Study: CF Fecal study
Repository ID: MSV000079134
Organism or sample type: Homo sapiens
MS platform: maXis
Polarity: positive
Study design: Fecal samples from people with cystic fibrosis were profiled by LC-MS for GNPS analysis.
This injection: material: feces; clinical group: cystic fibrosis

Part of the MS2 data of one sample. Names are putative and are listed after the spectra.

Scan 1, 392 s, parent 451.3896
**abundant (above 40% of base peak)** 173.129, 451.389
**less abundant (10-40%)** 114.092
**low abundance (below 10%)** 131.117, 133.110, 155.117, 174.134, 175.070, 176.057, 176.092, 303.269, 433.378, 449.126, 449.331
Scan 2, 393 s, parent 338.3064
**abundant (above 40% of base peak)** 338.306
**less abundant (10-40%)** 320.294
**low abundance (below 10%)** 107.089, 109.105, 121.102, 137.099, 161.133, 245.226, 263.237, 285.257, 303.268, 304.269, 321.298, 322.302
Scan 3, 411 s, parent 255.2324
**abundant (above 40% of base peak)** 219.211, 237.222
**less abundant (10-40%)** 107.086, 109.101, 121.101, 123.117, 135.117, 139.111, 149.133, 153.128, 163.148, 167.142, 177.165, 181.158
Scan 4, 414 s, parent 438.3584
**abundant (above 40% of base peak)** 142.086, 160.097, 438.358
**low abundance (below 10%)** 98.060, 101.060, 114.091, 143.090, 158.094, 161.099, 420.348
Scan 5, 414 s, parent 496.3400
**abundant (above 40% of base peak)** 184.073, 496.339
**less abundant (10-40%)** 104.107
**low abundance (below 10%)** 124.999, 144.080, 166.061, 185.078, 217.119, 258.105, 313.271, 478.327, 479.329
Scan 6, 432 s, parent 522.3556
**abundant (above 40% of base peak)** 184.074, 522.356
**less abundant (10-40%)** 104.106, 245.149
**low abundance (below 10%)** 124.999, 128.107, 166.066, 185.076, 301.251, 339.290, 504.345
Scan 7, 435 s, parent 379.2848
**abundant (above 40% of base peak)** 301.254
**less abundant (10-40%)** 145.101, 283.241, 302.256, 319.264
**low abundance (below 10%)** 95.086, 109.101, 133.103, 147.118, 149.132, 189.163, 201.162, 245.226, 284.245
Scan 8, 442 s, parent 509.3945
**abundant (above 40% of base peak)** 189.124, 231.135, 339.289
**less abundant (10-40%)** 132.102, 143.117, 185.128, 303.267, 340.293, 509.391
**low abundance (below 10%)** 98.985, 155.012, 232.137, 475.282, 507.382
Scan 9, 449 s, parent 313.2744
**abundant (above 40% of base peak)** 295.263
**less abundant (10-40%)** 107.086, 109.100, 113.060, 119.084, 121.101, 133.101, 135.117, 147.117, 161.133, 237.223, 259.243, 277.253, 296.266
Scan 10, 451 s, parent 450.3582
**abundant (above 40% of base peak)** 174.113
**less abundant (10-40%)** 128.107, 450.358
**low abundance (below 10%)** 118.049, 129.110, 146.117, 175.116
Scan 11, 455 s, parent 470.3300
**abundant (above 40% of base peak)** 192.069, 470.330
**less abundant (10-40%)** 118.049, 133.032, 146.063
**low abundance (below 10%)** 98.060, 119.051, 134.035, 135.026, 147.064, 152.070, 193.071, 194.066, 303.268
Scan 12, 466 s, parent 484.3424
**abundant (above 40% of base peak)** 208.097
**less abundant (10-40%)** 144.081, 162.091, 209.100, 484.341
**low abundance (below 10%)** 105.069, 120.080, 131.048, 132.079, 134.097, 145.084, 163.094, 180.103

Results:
1 (451.3896): Tentative composition C27H51N2O3+.
Peak formulas, by exact mass: 114.092: C6H12NO+; 131.117: C6H15N2O+; 155.117: C8H15N2O+; 173.129: C8H17N2O2+; 451.389: precursor
2 (338.3064): The ion is C21H40NO2+.
Peak formulas, by exact mass: 245.226: C18H29+; 263.237: C18H31O+; 285.257: C21H33+; 303.268: C21H35O+; 320.294: C21H38NO+; 338.306: precursor
3 (255.2324): The ion is C16H31O2+.
Peak formulas, by exact mass: 107.086: C8H11+; 109.101: C8H13+; 121.101: C9H13+; 123.117: C9H15+; 135.117: C10H15+; 139.111: C9H15O+; 153.128: C10H17O+; 177.165: C13H21+; 181.158: C12H21O+; 219.211: C16H27+; 237.222: C16H29O+
4 (438.3584): Ion C26H48NO4+, likely [M+H]+ of C26H47NO4; structure open.
Peak formulas, by exact mass: 101.060: C5H9O2+; 114.091: C6H12NO+; 142.086: C7H12NO2+; 160.097: C7H14NO3+; 420.348: C26H46NO3+; 438.358: precursor
5 (496.3400): LPC 16:0, C24H50NO7P, [M+H]+; lysophosphatidylcholine by its class-specific fragments. Branching and the place of the chain on the backbone are not determined.
Peak formulas, by exact mass: 104.107: C5H14NO+; 124.999: C2H6O4P+; 184.073: C5H15NO4P+; 478.327: C24H49NO6P+; 496.339: precursor
6 (522.3556): [M+H]+ of LPC 18:1, C26H52NO7P (rule-based lipid annotation).
Peak formulas, by exact mass: 104.106: C5H14NO+; 124.999: C2H6O4P+; 128.107: C7H14NO+; 184.074: C5H15NO4P+; 504.345: C26H51NO6P+
7 (379.2848): The ion is C23H39O4+.
Peak formulas, by exact mass: 95.086: C7H11+; 109.101: C8H13+; 145.101: C11H13+; 149.132: C11H17+; 189.163: C14H21+; 245.226: C18H29+; 283.241: C21H31+; 301.254: C21H33O+; 319.264: C21H35O2+
8 (509.3945): C29H53N2O5+ fits the precursor and fragments; [M+H]+ of C29H52N2O5. Structure not assigned.
Peak formulas, by exact mass: 132.102: C6H14NO2+; 143.117: C7H15N2O+; 185.128: C9H17N2O2+; 189.124: C8H17N2O3+; 231.135: C10H19N2O4+; 303.267: C21H35O+; 339.289: C21H39O3+; 509.391: precursor
9 (313.2744): The ion is C19H37O3+.
Peak formulas, by exact mass: 107.086: C8H11+; 113.060: C6H9O2+; 121.101: C9H13+; 133.101: C10H13+; 135.117: C10H15+; 147.117: C11H15+; 161.133: C12H17+; 259.243: C19H31+; 277.253: C19H33O+; 295.263: C19H35O2+
10 (450.3582): Tentative composition C27H48NO4+.
Peak formulas, by exact mass: 118.049: C4H8NO3+; 128.107: C7H14NO+; 146.117: C7H16NO2+; 174.113: C8H16NO3+; 450.358: precursor
11 (470.3300): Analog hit: FA 19:1 amide of methionine | [M+H]+ | delta +42.0106 | +C2H2O. That gives C26H47NO4S ([M+H]+). The link is tentative.
Peak formulas, by exact mass: 133.032: C5H9O2S+; 135.026: C8H7S+; 146.063: C6H12NOS+; 192.069: C7H14NO3S+; 303.268: C21H35O+; 470.330: precursor
12 (484.3424): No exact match. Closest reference: FA 19:2 amide of phenylalanine ([M+H]+ 442.3316), shifted by +42.0106 (+C2H2O). So [M+H]+ of C30H45NO4. The link is tentative.
Peak formulas, by exact mass: 120.080: C8H10N+; 131.048: C9H7O+; 162.091: C10H12NO+; 208.097: C11H14NO3+; 484.341: precursor
